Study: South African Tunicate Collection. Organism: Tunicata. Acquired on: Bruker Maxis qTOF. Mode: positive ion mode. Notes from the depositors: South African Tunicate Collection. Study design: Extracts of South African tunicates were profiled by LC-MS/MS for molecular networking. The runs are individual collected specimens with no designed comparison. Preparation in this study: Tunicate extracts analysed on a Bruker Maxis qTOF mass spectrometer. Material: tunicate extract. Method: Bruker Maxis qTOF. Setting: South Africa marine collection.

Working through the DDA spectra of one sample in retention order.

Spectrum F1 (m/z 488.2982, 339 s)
119.0835 <21> 319.2411 <21> 337.2545 <50> [C24H33O+] 412.2844 <65> 413.2714 <62> [C26H37O4+ (H6NNaO2 lost)] 414.2731 <32> 430.2963 <37> 431.2995 <61> 470.2875 <65> [C26H41NNaO5+ (H2O lost)] 475.2596 <22> 485.2931 <23> 485.7884 <27> 486.2531 <41> 488.2989 <999> [precursor]
Result: glycocholic acid, CC(CCC(=O)NCC(=O)O)C1CCC2C3C(O)CC4CC(O)CCC4(C)C3CC(O)C12C or a close isomer (C26H43NO6, [M+Na]+). Likely class: Steroids and steroid derivatives. Estimated probability 0.93.
Structure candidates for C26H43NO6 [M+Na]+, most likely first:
- glycocholic acid, CC(CCC(=O)NCC(=O)O)C1CCC2C3C(O)CC4CC(O)CCC4(C)C3CC(O)C12C 0.16
- CC(CCC(=O)NCC(=O)O)C1CCC2C3(O)CCC4CC(O)CCC4(C)C3CC(O)C12C 0.08
- CC(CCC(=O)O)C1CCC2C3C(O)CC4CC(OC(=O)CN)CCC4(C)C3CC(O)C12C 0.05
- CC(CCC(=O)NCC(=O)O)C1CCC2C3CC(O)C4CC(O)CCC4(C)C3CC(O)C12C 0.04
- something else 0.67

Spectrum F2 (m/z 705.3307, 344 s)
261.0824 <292> [C17H10FN2+] 279.0901 <757> 297.1018 <442> 357.0917 <130> 375.1027 <360> 393.1133 <247> 413.1572 <110> 483.2062 <999> 484.2078 <460> 505.1398 <127> 541.1656 <194> 597.2261 <185> [C37H30FN4O3+] 635.2722 <126> [C38H32FN8O+ (CH10O3 lost)] 653.2901 <299>
Result: Formula C39H41FN8O4 ([M+H]+), rings plus double bonds: 23. No structure assigned.

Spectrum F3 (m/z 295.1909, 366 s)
137.0582 <166> 139.1132 <132> [C9H15O+] 165.0562 <195> [C9H9O3+] 179.1089 <185> 183.0640 <156> [C9H11O4+] 193.1225 <418> [C12H17O2+] 211.1316 <140> [C12H19O3+ (C5H8O lost)] 221.1192 <999> [C13H17O3+ (C4H10O lost)] 222.1177 <281> 239.1266 <525> [C13H19O4+ (C4H8 lost)] 249.1863 <164> [C16H25O2+ (CH2O2 lost)] 267.1960 <589> [C16H27O3+ (CO lost)] 277.1785 <124> [C17H25O3+ (H2O lost)] 295.1911 <577> [precursor]
Result: The ion is C17H27O4+. Estimated probability 0.99.

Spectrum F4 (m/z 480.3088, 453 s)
62.9052 <49> 125.0975 <49> [C8H13O+] 135.1183 <49> [C10H15+] 151.1451 <56> 171.1129 <53> 184.0732 <147> [C5H15NO4P+] 276.2195 <52> [C14H30NO4+] 281.2364 <64> 326.1335 <51> 339.2891 <999> [C21H39O3+] 340.2935 <327> 341.7109 <62> 443.0836 <66> 477.2502 <53>
Result: The ion is C23H47NO7P+. Likely class: Glycerophospholipids. Estimated probability 0.99.

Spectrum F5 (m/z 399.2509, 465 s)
74.0359 <82> 100.0810 <84> 101.0962 <170> [C6H13O+] 143.0092 <90> 152.0596 <88> 199.0736 <633> [C6H16O5P+] 297.2024 <89> 299.1614 <999> [C12H28O6P+] 300.1663 <163> 333.2098 <88> 355.2277 <82> 368.2581 <86> 397.3083 <132> 399.2493 <508> [precursor]
Result: [M+H]+ of C18H39O7P. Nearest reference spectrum Tri(butoxyethyl)phosphate, CCCCOCCOP(=O)(OCCOCCCC)OCCOCCCC; the fit is partial, so an isomer is as likely. Could also be CCCCOC(C)OP(=O)(OC(C)OCCCC)OC(C)OCCCC. Compound class: Organic phosphoric acids and derivatives.

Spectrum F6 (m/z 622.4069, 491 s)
125.0012 <110> [C2H6O4P+] 184.0740 <999> [C5H15NO4P+] 265.1311 <117> 309.1518 <85> 311.2611 <82> 323.2554 <143> 331.2306 <142> 333.1702 <130> 339.1494 <82> 351.2055 <113> 356.2625 <89> 619.4232 <95> 620.3886 <91> 622.4035 <688> [precursor]
Result: Lipid PS O-25:1 (C31H60NO9P, [M+H]+); chains and positions are not fixed. Estimated probability 0.95.

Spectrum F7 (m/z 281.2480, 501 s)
147.1161 <60> [C11H15+] 149.0242 <472> 149.1310 <67> 153.1266 <145> [C10H17O+] 155.1059 <75> [C9H15O2+] 163.1454 <104> 223.2057 <999> [C15H27O+ (C3H6O lost)] 224.2099 <206> 263.2001 <67> 263.2382 <87> [C18H31O+ (H2O lost)] 265.2557 <64> 269.1980 <133> 279.1947 <66> 279.2322 <200>
Result: The ion is C18H33O2+. Estimated probability 0.98.

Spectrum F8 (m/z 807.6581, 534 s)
168.0776 <41> [C5H15NO3P+] 184.0726 <999> [C5H15NO4P+] 185.0707 <66> [C11H9N2O+] 334.1743 <48> 337.1063 <71> 383.2787 <44> 412.2947 <60> 415.2722 <63> 427.2457 <47> 437.3623 <61> 519.2870 <88> 668.4350 <41> 805.6687 <77> 807.6564 <273> [precursor]
Result: The ion is C44H92N2O8P+. Likely class: Glycerophospholipids. Estimated probability 1.00.
